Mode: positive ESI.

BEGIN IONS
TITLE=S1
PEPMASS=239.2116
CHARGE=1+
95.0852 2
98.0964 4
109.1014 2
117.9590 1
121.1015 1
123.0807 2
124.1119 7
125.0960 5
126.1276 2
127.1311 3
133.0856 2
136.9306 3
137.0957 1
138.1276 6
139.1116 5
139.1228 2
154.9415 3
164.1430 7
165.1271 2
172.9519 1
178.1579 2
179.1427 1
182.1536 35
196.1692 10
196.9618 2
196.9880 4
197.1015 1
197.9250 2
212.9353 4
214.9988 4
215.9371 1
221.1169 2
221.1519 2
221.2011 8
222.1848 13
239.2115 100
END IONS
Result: The ion is C14H27N2O+. RT = 52 s.
Peak formulas, by exact mass: 239.2115 = C14H27N2O+ precursor | 222.1848 = C14H24NO+ (NH3 lost) | 221.2011 = C14H25N2+ (H2O lost) | 196.1692 = C12H22NO+ (C2H5N lost) | 182.1536 = C11H20NO+ (C3H7N lost) | 178.1579 = C12H20N+ (C2H7NO lost) | 165.1271 = C11H17O+ (C3H10N2 lost) | 164.1430 = C11H18N+ (C3H9NO lost) | 139.1228 = C8H15N2+ (C6H12O lost) | 139.1116 = C9H15O+ (C5H12N2 lost) | 138.1276 = C9H16N+ (C5H11NO lost) | 126.1276 = C8H16N+ (C6H11NO lost) | 125.0960 = C8H13O+ (C6H14N2 lost) | 124.1119 = C8H14N+ (C6H13NO lost) | 123.0807 = C8H11O+ (C6H16N2 lost) | 109.1014 = C8H13+ (C6H14N2O lost) | 98.0964 = C6H12N+ (C8H15NO lost) | 95.0852 = C7H11+ (C7H16N2O lost)

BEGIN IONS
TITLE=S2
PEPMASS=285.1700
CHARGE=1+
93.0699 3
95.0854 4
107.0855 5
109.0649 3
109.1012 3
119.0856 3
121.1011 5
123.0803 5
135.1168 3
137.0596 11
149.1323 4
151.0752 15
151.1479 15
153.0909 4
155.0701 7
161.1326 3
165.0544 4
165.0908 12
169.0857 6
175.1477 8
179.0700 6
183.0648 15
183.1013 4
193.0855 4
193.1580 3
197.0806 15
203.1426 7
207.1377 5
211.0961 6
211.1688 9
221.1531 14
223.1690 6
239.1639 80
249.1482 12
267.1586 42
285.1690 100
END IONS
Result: C15H25O5+; most likely C15H24O5 as [M+H]+. No structure assigned. RT = 172 s.
Peak formulas, by exact mass: 285.1690 = C15H25O5+ precursor | 267.1586 = C15H23O4+ (H2O lost) | 249.1482 = C15H21O3+ (2 H2O lost) | 239.1639 = C14H23O3+ (CH2O2 lost) | 223.1690 = C14H23O2+ (CH2O3 lost) | 221.1531 = C14H21O2+ (CH2O2 + H2O lost) | 211.1688 = C13H23O2+ (C2H2O3 lost) | 211.0961 = C11H15O4+ (C4H10O lost) | 207.1377 = C13H19O2+ (C2H6O3 lost) | 203.1426 = C14H19O+ (CH6O4 lost) | 197.0806 = C10H13O4+ (C5H12O lost) | 193.1580 = C13H21O+ (C2H4O4 lost) | 183.1013 = C10H15O3+ (C5H10O2 lost) | 183.0648 = C9H11O4+ (C6H14O lost) | 175.1477 = C13H19+ (C2H6O5 lost) | 169.0857 = C9H13O3+ (C6H12O2 lost) | 165.0908 = C10H13O2+ (C5H12O3 lost) | 161.1326 = C12H17+ (C3H8O5 lost) | 155.0701 = C8H11O3+ (C7H14O2 lost) | 153.0909 = C9H13O2+ (C6H12O3 lost) | 151.1479 = C11H19+ (C4H6O5 lost) | 151.0752 = C9H11O2+ (C6H14O3 lost) | 149.1323 = C11H17+ (C4H8O5 lost) | 137.0596 = C8H9O2+ (C7H16O3 lost) | 123.0803 = C8H11O+ (C7H14O4 lost) | 121.1011 = C9H13+ (C6H12O5 lost) | 107.0855 = C8H11+ (C7H14O5 lost) | 95.0854 = C7H11+ (C8H14O5 lost)

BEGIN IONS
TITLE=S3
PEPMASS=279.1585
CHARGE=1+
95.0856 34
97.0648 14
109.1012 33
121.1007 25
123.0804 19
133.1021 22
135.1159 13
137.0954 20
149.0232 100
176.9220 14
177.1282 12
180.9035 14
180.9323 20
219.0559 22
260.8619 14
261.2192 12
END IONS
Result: C16H23O4+; most likely C16H22O4 as [M+H]+. No structure assigned. Class: Benzene and substituted derivatives. RT = 88 s.
Possible structures for C16H22O4 [M+H]+ (probability): Dibutyl phthalate, CCCCOC(=O)c1ccccc1C(=O)OCCCC (0.11) | none of these (0.89)
Peak formulas, by exact mass: 177.1282 = C12H17O+ (C4H6O3 lost) | 149.0232 = C8H5O3+ (C8H18O lost) | 137.0954 = C9H13O+ (C7H10O3 lost) | 135.1159 = C10H15+ (C6H8O4 lost) | 133.1021 = C10H13+ (C6H10O4 lost) | 123.0804 = C8H11O+ (C8H12O3 lost) | 121.1007 = C9H13+ (C7H10O4 lost) | 109.1012 = C8H13+ (C8H10O4 lost) | 97.0648 = C6H9O+ (C10H14O3 lost) | 95.0856 = C7H11+ (C9H12O4 lost)

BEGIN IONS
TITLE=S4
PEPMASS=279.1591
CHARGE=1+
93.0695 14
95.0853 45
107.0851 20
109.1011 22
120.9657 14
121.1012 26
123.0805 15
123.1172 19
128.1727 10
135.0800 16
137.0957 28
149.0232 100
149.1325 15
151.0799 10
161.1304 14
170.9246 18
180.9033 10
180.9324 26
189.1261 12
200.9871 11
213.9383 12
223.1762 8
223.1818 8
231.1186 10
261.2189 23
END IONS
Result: C16H23O4+; most likely C16H22O4 as [M+H]+. No structure assigned. Class: Benzene and substituted derivatives. RT = 25 s.
Peak formulas, by exact mass: 189.1261 = C13H17O+ (C3H6O3 lost) | 149.1325 = C11H17+ (C5H6O4 lost) | 149.0232 = C8H5O3+ (C8H18O lost) | 137.0957 = C9H13O+ (C7H10O3 lost) | 135.0800 = C9H11O+ (C7H12O3 lost) | 123.1172 = C9H15+ (C7H8O4 lost) | 123.0805 = C8H11O+ (C8H12O3 lost) | 121.1012 = C9H13+ (C7H10O4 lost) | 109.1011 = C8H13+ (C8H10O4 lost) | 107.0851 = C8H11+ (C8H12O4 lost) | 95.0853 = C7H11+ (C9H12O4 lost) | 93.0695 = C7H9+ (C9H14O4 lost)

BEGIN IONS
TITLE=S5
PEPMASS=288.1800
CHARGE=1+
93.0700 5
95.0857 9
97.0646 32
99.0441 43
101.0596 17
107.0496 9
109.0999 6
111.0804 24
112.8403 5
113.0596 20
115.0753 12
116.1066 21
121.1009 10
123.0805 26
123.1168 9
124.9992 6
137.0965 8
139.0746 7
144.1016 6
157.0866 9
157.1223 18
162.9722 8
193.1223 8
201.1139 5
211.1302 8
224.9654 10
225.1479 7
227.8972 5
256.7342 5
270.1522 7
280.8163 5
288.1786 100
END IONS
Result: The ion is C14H26NO5+. RT = 330 s.
Peak formulas, by exact mass: 288.1786 = C14H26NO5+ precursor | 225.1479 = C13H21O3+ (CH5NO2 lost) | 201.1139 = C13H15NO+• | 193.1223 = C12H17O2+ (C2H9NO3 lost) | 157.1223 = C9H17O2+ (C5H9NO3 lost) | 157.0866 = C8H13O3+ (C6H13NO2 lost) | 139.0746 = C8H11O2+ (C6H15NO3 lost) | 137.0965 = C9H13O+ (C5H13NO4 lost) | 123.1168 = C9H15+ (C5H11NO5 lost) | 123.0805 = C8H11O+ (C6H15NO4 lost) | 121.1009 = C9H13+ (C5H13NO5 lost) | 115.0753 = C6H11O2+ (C8H15NO3 lost) | 113.0596 = C6H9O2+ (C8H17NO3 lost) | 111.0804 = C7H11O+ (C7H15NO4 lost) | 107.0496 = C7H7O+ (C7H19NO4 lost) | 101.0596 = C5H9O2+ (C9H17NO3 lost) | 99.0441 = C5H7O2+ (C9H19NO3 lost) | 97.0646 = C6H9O+ (C8H17NO4 lost) | 95.0857 = C7H11+ (C7H15NO5 lost) | 93.0700 = C7H9+ (C7H17NO5 lost)

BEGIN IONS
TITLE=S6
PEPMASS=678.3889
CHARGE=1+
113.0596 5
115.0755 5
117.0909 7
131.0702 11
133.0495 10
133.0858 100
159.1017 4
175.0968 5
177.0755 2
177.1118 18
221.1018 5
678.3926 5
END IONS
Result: C29H60NO16+; most likely C29H56O16 as [M+NH4]+. No structure assigned. RT = 278 s.
Possible structures for C29H56O16 [M+NH4]+ (probability): C=COCCOCCOCCOCCOCCOCCOCCOCCOCCOCCOCCOCCOCCOC(=O)O (in silico) (0.07) | CC(C)(C)OC(=O)COCCOCCOCCOCCOCCOCCOCCOCCOCCOCCOCCOC(=O)O (in silico) (0.05) | none of these (0.88)
Peak formulas, by exact mass: 678.3926 = C29H60NO16+ precursor | 221.1018 = C9H17O6+ | 177.1118 = C8H17O4+ | 175.0968 = C8H15O4+ | 133.0858 = C6H13O3+ | 133.0495 = C5H9O4+ | 131.0702 = C6H11O3+ | 117.0909 = C6H13O2+ | 115.0755 = C6H11O2+ | 113.0596 = C6H9O2+

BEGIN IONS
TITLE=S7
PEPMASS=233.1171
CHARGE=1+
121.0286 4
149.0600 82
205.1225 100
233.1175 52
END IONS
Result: The ion is C14H17O3+. Class: Organooxygen compounds. RT = 266 s.
Peak formulas, by exact mass: 233.1175 = C14H17O3+ precursor | 205.1225 = C13H17O2+ (CO lost) | 149.0600 = C9H9O2+ (C5H8O lost) | 121.0286 = C7H5O2+ (C7H12O lost)

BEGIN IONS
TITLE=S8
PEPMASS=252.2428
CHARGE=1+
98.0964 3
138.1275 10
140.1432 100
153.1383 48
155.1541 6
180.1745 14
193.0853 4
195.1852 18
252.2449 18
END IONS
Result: C15H30N3+; most likely C15H29N3 as [M+H]+. No structure assigned. RT = 97 s.
Peak formulas, by exact mass: 252.2449 = C15H30N3+ precursor | 195.1852 = C12H23N2+ (C3H7N lost) | 180.1745 = C12H22N+ (C3H8N2 lost) | 155.1541 = C9H19N2+ (C6H11N lost) | 153.1383 = C9H17N2+ (C6H13N lost) | 140.1432 = C9H18N+ (C6H12N2 lost) | 138.1275 = C9H16N+ (C6H14N2 lost)

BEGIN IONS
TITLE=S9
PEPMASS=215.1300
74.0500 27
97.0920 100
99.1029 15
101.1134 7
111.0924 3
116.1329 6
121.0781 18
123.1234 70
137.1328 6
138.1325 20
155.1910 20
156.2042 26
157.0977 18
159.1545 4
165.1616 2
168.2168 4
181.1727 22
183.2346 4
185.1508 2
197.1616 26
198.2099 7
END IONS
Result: Unassigned. RT = 241 s

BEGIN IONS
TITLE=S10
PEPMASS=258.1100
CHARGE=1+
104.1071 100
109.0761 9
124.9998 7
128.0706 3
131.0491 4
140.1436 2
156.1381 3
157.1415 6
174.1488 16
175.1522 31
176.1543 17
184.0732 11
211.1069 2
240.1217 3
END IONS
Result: The ion is C8H21NO6P+. Class: Glycerophospholipids. RT = 162 s.
Peak formulas, by exact mass: 184.0732 = C5H15NO4P+ (C3H6O2 lost) | 124.9998 = C2H6O4P+ (C6H15NO2 lost) | 104.1071 = C5H14NO+ (C3H7O5P lost)

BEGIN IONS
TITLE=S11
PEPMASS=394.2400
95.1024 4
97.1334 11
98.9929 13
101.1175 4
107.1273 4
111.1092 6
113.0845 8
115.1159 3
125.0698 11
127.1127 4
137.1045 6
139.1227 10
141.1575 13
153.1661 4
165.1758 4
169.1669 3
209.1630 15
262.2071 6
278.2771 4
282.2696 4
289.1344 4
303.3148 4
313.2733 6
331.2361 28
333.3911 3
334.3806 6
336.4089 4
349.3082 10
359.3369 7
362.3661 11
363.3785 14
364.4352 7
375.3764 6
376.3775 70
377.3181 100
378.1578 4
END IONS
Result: Unknown. RT = 292 s

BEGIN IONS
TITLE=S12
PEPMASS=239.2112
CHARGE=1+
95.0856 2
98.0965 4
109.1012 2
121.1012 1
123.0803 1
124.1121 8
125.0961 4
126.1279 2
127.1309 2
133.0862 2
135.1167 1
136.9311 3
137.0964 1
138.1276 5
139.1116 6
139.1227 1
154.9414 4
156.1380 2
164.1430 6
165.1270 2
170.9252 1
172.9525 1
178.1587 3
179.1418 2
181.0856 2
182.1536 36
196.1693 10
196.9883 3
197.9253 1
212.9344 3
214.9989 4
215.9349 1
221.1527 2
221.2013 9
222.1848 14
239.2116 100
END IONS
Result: The ion is C14H27N2O+. RT = 125 s.
Peak formulas, by exact mass: 239.2116 = C14H27N2O+ precursor | 222.1848 = C14H24NO+ (NH3 lost) | 221.2013 = C14H25N2+ (H2O lost) | 196.1693 = C12H22NO+ (C2H5N lost) | 182.1536 = C11H20NO+ (C3H7N lost) | 179.1418 = C12H19O+ (C2H8N2 lost) | 178.1587 = C12H20N+ (C2H7NO lost) | 165.1270 = C11H17O+ (C3H10N2 lost) | 164.1430 = C11H18N+ (C3H9NO lost) | 156.1380 = C9H18NO+ (C5H9N lost) | 139.1116 = C9H15O+ (C5H12N2 lost) | 138.1276 = C9H16N+ (C5H11NO lost) | 126.1279 = C8H16N+ (C6H11NO lost) | 125.0961 = C8H13O+ (C6H14N2 lost) | 124.1121 = C8H14N+ (C6H13NO lost) | 109.1012 = C8H13+ (C6H14N2O lost) | 98.0965 = C6H12N+ (C8H15NO lost) | 95.0856 = C7H11+ (C7H16N2O lost)

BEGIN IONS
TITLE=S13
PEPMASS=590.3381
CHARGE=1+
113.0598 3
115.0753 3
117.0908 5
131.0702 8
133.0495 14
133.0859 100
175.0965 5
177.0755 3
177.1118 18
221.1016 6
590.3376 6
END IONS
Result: C25H52NO14+; most likely C25H48O14 as [M+NH4]+. No structure assigned. RT = 270 s.
Possible structures (probability): C=COCCOCCOCCOCCOCCOCCOCCOCCOCCOCCOCCOC(=O)O as [M+NH4]+ (in silico) (0.07) | NCCOCCOCCOCCOCCOCCOCCOCCOCCOCCOCCOCCOC(=O)O as [M+H]+ (0.06) | C=COC(=O)OCCOCCOCCOCCOCCOCCOCCOCCOCCOCCOCCO as [M+NH4]+ (in silico) (0.04) | none of these (0.83)
Peak formulas, by exact mass: 590.3376 = C25H52NO14+ precursor | 221.1016 = C9H17O6+ | 177.1118 = C8H17O4+ | 175.0965 = C8H15O4+ | 133.0859 = C6H13O3+ | 133.0495 = C5H9O4+ | 131.0702 = C6H11O3+ | 117.0908 = C6H13O2+

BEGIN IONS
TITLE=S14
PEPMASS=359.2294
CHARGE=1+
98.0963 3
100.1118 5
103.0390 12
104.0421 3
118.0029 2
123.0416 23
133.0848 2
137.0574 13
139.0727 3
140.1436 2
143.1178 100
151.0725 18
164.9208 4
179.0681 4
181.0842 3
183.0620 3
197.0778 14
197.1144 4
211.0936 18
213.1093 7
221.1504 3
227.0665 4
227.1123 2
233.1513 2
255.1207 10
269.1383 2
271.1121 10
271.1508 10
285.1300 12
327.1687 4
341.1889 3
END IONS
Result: Not annotated. RT = 237 s

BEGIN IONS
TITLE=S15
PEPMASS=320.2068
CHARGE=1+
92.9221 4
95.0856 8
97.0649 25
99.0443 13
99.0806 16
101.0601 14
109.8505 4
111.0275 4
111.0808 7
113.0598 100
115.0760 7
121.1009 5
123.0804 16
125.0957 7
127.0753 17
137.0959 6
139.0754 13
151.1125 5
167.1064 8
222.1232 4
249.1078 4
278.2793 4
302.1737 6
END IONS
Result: C15H30NO6+; most likely C15H26O6 as [M+NH4]+. No structure assigned. RT = 264 s.
Possible structures for C15H26O6 [M+NH4]+ (probability): CC1(C)OCC(C2OC(C)(C)OC2C2COC(C)(C)O2)O1 (0.11) | none of these (0.89)
Peak formulas, by exact mass: 167.1064 = C10H15O2+ (C5H15NO4 lost) | 151.1125 = C10H15O+ (C5H15NO5 lost) | 139.0754 = C8H11O2+ (C7H19NO4 lost) | 137.0959 = C9H13O+ (C6H17NO5 lost) | 127.0753 = C7H11O2+ (C8H19NO4 lost) | 125.0957 = C8H13O+ (C7H17NO5 lost) | 123.0804 = C8H11O+ (C7H19NO5 lost) | 121.1009 = C9H13+ (C6H17NO6 lost) | 115.0760 = C6H11O2+ | 113.0598 = C6H9O2+ | 111.0808 = C7H11O+ | 101.0601 = C5H9O2+ | 99.0806 = C6H11O+ | 99.0443 = C5H7O2+ | 97.0649 = C6H9O+ | 95.0856 = C7H11+

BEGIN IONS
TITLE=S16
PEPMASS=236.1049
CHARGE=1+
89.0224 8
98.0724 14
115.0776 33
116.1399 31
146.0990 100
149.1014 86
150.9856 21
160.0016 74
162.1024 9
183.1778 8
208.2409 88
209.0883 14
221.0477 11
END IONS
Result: Not annotated. RT = 211 s

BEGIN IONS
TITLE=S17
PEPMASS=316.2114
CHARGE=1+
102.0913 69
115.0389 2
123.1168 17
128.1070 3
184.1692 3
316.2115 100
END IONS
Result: C16H30NO5+; most likely C16H29NO5 as [M+H]+. No structure assigned. Class: Fatty Acyls. RT = 282 s.
Possible structures for C16H29NO5 [M+H]+ (probability): COC(=O)CCC(=O)OCCN1C(C)(C)CC(O)CC1(C)C (0.11) | CC1(C)CC(OC(=O)CCCC(=O)O)CC(C)(C)N1CCO (in silico) (0.03) | COC(=O)CCC(=O)OC1CC(C)(C)N(CCO)C(C)(C)C1 (in silico) (0.03) | none of these (0.83)
Peak formulas, by exact mass: 316.2115 = C16H30NO5+ precursor | 128.1070 = C7H14NO+ (C9H16O4 lost) | 123.1168 = C9H15+ (C7H15NO5 lost) | 102.0913 = C5H12NO+

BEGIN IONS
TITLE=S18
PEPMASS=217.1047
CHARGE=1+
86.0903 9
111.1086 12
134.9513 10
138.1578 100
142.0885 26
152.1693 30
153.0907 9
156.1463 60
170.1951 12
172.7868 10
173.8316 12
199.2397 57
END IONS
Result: Not annotated. RT = 199 s

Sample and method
Sample origin: Homo sapiens
Mass spectrometer: LTQ Orbitrap Velos
Study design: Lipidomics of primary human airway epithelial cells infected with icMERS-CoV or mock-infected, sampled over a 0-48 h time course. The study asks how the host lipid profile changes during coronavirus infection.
Time: 48 h
Material: primary human airway epithelial cells
Method: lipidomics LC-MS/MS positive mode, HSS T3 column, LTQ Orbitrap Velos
Treatment: mock infection
Title: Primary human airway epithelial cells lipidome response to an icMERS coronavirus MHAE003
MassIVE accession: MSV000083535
